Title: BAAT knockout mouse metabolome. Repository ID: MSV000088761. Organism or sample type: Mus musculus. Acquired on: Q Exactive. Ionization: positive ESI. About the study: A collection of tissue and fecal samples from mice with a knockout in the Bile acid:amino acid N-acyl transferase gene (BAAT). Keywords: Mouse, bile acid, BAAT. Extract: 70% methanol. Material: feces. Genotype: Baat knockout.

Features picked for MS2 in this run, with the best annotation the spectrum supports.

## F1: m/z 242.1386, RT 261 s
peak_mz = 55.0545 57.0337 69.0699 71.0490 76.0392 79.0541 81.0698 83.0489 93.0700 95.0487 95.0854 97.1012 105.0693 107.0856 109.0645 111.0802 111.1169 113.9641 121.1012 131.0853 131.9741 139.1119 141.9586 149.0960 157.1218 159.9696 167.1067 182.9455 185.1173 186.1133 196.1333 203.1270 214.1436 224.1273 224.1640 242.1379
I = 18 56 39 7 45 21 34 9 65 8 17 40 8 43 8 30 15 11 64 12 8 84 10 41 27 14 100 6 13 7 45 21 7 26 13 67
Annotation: The ion is C12H20NO4+.
Peak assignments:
  m/z 55.0545 C4H7+
  m/z 57.0337 C3H5O+
  m/z 69.0699 C5H9+
  m/z 71.0490 C4H7O+
  m/z 76.0392 C2H6NO2+
  m/z 79.0541 C6H7+
  m/z 81.0698 C6H9+
  m/z 83.0489 C5H7O+
  m/z 93.0700 C7H9+
  m/z 95.0487 C6H7O+
  m/z 95.0854 C7H11+
  m/z 97.1012 C7H13+
  m/z 105.0693 C8H9+
  m/z 107.0856 C8H11+
  m/z 109.0645 C7H9O+
  m/z 111.0802 C7H11O+
  m/z 111.1169 C8H15+
  m/z 121.1012 C9H13+
  m/z 131.0853 C10H11+
  m/z 139.1119 C9H15O+
  m/z 149.0960 C10H13O+
  m/z 157.1218 C9H17O2+
  m/z 167.1067 C10H15O2+
  m/z 185.1173 C10H17O3+
  m/z 186.1133 C9H16NO3+
  m/z 196.1333 C11H18NO2+
  m/z 203.1270 C10H19O4+
  m/z 214.1436 C11H20NO3+
  m/z 224.1273 C12H18NO3+
  m/z 242.1379 C12H20NO4+ precursor

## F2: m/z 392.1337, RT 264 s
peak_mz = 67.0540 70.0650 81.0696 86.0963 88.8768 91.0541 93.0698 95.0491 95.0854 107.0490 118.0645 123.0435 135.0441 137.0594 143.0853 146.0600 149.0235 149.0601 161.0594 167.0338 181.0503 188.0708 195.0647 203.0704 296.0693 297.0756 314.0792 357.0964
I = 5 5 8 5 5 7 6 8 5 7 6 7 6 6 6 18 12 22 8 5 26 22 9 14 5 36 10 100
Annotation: The ion is C19H22NO8+.
Peak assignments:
  m/z 67.0540 C5H7+
  m/z 81.0696 C6H9+
  m/z 91.0541 C7H7+
  m/z 93.0698 C7H9+
  m/z 95.0491 C6H7O+
  m/z 95.0854 C7H11+
  m/z 107.0490 C7H7O+
  m/z 123.0435 C7H7O2+
  m/z 135.0441 C8H7O2+
  m/z 137.0594 C8H9O2+
  m/z 143.0853 C11H11+
  m/z 149.0235 C8H5O3+
  m/z 149.0601 C9H9O2+
  m/z 161.0594 C10H9O2+
  m/z 167.0338 C8H7O4+
  m/z 181.0503 C9H9O4+
  m/z 188.0708 C11H10NO2+
  m/z 195.0647 C10H11O4+
  m/z 203.0704 C12H11O3+
  m/z 297.0756 C17H13O5+
  m/z 314.0792 C17H14O6+•
  m/z 357.0964 C19H17O7+

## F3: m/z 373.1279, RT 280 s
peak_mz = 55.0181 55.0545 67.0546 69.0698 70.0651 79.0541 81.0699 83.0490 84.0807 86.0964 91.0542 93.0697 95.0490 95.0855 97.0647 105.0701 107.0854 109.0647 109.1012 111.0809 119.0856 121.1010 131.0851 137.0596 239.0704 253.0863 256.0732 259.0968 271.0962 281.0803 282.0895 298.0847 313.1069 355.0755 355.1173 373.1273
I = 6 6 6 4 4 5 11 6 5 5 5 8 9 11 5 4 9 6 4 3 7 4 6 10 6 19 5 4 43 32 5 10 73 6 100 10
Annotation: The ion is C20H21O7+.
Peak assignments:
  m/z 55.0181 C3H3O+
  m/z 55.0545 C4H7+
  m/z 67.0546 C5H7+
  m/z 69.0698 C5H9+
  m/z 79.0541 C6H7+
  m/z 81.0699 C6H9+
  m/z 83.0490 C5H7O+
  m/z 91.0542 C7H7+
  m/z 93.0697 C7H9+
  m/z 95.0490 C6H7O+
  m/z 95.0855 C7H11+
  m/z 97.0647 C6H9O+
  m/z 107.0854 C8H11+
  m/z 109.0647 C7H9O+
  m/z 119.0856 C9H11+
  m/z 131.0851 C10H11+
  m/z 137.0596 C8H9O2+
  m/z 239.0704 C15H11O3+
  m/z 253.0863 C16H13O3+
  m/z 271.0962 C16H15O4+
  m/z 281.0803 C17H13O4+
  m/z 313.1069 C18H17O5+
  m/z 355.1173 C20H19O6+
  m/z 373.1273 C20H21O7+ precursor

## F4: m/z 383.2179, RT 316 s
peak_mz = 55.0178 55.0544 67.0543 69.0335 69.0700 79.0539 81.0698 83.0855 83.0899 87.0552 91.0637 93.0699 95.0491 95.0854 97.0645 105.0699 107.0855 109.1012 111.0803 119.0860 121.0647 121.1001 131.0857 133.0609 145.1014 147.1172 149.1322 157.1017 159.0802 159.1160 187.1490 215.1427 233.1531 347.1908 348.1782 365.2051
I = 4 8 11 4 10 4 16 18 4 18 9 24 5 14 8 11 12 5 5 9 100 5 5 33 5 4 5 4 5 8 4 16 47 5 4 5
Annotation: Formula only (level 4): C19H30N2O6, [M+H]+.
Peak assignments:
  m/z 55.0544 C4H7+
  m/z 67.0543 C5H7+
  m/z 69.0335 C4H5O+
  m/z 69.0700 C5H9+
  m/z 79.0539 C6H7+
  m/z 81.0698 C6H9+
  m/z 83.0855 C6H11+
  m/z 87.0552 C3H7N2O+
  m/z 93.0699 C7H9+
  m/z 95.0491 C6H7O+
  m/z 95.0854 C7H11+
  m/z 97.0645 C6H9O+
  m/z 105.0699 C8H9+
  m/z 107.0855 C8H11+
  m/z 109.1012 C8H13+
  m/z 111.0803 C7H11O+
  m/z 119.0860 C9H11+
  m/z 121.0647 C8H9O+
  m/z 131.0857 C10H11+
  m/z 133.0609 C4H9N2O3+
  m/z 145.1014 C11H13+
  m/z 149.1322 C11H17+
  m/z 159.0802 C11H11O+
  m/z 159.1160 C12H15+
  m/z 187.1490 C14H19+
  m/z 215.1427 C15H19O+
  m/z 233.1531 C15H21O2+

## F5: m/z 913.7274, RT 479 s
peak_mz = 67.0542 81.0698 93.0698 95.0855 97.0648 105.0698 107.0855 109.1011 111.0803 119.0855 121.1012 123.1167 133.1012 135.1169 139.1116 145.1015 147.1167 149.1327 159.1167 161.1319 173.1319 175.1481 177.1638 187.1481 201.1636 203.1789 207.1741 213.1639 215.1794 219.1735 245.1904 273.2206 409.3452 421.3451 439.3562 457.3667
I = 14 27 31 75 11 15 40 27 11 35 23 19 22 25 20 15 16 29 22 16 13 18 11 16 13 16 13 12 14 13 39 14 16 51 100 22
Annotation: The ion is C60H97O6+. Class: Prenol lipids.
Peak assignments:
  m/z 67.0542 C5H7+
  m/z 81.0698 C6H9+
  m/z 93.0698 C7H9+
  m/z 95.0855 C7H11+
  m/z 97.0648 C6H9O+
  m/z 105.0698 C8H9+
  m/z 107.0855 C8H11+
  m/z 109.1011 C8H13+
  m/z 111.0803 C7H11O+
  m/z 119.0855 C9H11+
  m/z 121.1012 C9H13+
  m/z 123.1167 C9H15+
  m/z 133.1012 C10H13+
  m/z 135.1169 C10H15+
  m/z 139.1116 C9H15O+
  m/z 145.1015 C11H13+
  m/z 147.1167 C11H15+
  m/z 149.1327 C11H17+
  m/z 159.1167 C12H15+
  m/z 161.1319 C12H17+
  m/z 173.1319 C13H17+
  m/z 175.1481 C13H19+
  m/z 177.1638 C13H21+
  m/z 187.1481 C14H19+
  m/z 201.1636 C15H21+
  m/z 203.1789 C15H23+
  m/z 207.1741 C14H23O+
  m/z 213.1639 C16H21+
  m/z 215.1794 C16H23+
  m/z 219.1735 C15H23O+
  m/z 245.1904 C17H25O+
  m/z 273.2206 C19H29O+
  m/z 409.3452 C29H45O+
  m/z 421.3451 C30H45O+
  m/z 439.3562 C30H47O2+
  m/z 457.3667 C30H49O3+

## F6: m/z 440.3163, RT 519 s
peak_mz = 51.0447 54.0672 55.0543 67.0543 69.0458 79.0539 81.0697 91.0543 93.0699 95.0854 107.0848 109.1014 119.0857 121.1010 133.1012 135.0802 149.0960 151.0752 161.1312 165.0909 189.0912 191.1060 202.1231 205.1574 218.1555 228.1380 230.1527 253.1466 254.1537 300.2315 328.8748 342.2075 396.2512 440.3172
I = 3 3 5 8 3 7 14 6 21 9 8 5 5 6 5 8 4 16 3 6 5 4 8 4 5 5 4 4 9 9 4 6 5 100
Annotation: The ion is C28H42NO3+.
Peak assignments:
  m/z 55.0543 C4H7+
  m/z 67.0543 C5H7+
  m/z 79.0539 C6H7+
  m/z 81.0697 C6H9+
  m/z 91.0543 C7H7+
  m/z 93.0699 C7H9+
  m/z 95.0854 C7H11+
  m/z 107.0848 C8H11+
  m/z 109.1014 C8H13+
  m/z 119.0857 C9H11+
  m/z 121.1010 C9H13+
  m/z 133.1012 C10H13+
  m/z 135.0802 C9H11O+
  m/z 149.0960 C10H13O+
  m/z 151.0752 C9H11O2+
  m/z 165.0909 C10H13O2+
  m/z 189.0912 C12H13O2+
  m/z 191.1060 C12H15O2+
  m/z 202.1231 C13H16NO+
  m/z 228.1380 C15H18NO+
  m/z 253.1466 C17H19NO+•
  m/z 254.1537 C17H20NO+
  m/z 300.2315 C20H30NO+
  m/z 342.2075 C21H28NO3+
  m/z 440.3172 C28H42NO3+ precursor

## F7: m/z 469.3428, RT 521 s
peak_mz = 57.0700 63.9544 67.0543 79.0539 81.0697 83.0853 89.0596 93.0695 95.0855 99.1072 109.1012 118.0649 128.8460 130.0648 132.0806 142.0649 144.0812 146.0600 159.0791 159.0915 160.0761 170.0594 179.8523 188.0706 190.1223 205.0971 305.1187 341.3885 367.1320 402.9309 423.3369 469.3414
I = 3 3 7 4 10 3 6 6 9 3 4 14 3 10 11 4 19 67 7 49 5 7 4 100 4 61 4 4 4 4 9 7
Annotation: C29H45N2O3+; most likely C29H44N2O3 as [M+H]+. No structure assigned.
Peak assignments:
  m/z 67.0543 C5H7+
  m/z 81.0697 C6H9+
  m/z 93.0695 C7H9+
  m/z 95.0855 C7H11+
  m/z 109.1012 C8H13+
  m/z 118.0649 C8H8N+
  m/z 130.0648 C9H8N+
  m/z 132.0806 C9H10N+
  m/z 144.0812 C10H10N+
  m/z 146.0600 C9H8NO+
  m/z 159.0915 C10H11N2+
  m/z 160.0761 C10H10NO+
  m/z 170.0594 C11H8NO+
  m/z 188.0706 C11H10NO2+
  m/z 190.1223 C12H16NO+
  m/z 205.0971 C11H13N2O2+
  m/z 423.3369 C28H43N2O+
  m/z 469.3414 C29H45N2O3+ precursor

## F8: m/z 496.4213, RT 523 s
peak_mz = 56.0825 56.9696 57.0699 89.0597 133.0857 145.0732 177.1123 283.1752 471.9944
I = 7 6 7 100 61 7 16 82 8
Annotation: C26H58NO7+; most likely C26H54O7 as [M+NH4]+. No structure assigned.
Ranked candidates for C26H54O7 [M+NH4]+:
  3,6,9,12,15,18-Hexaoxadotriacontan-1-ol, CCCCCCCCCCCCCCOCCOCCOCCOCCOCCOCCO, p=30%
  CCCCCCCCCCCCC(C)OCCOCCOCCOCCOCCOCCO (in silico), p=7%
  not listed, p=63%
Peak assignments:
  m/z 57.0699 C4H9+
  m/z 283.1752 C12H27O7+
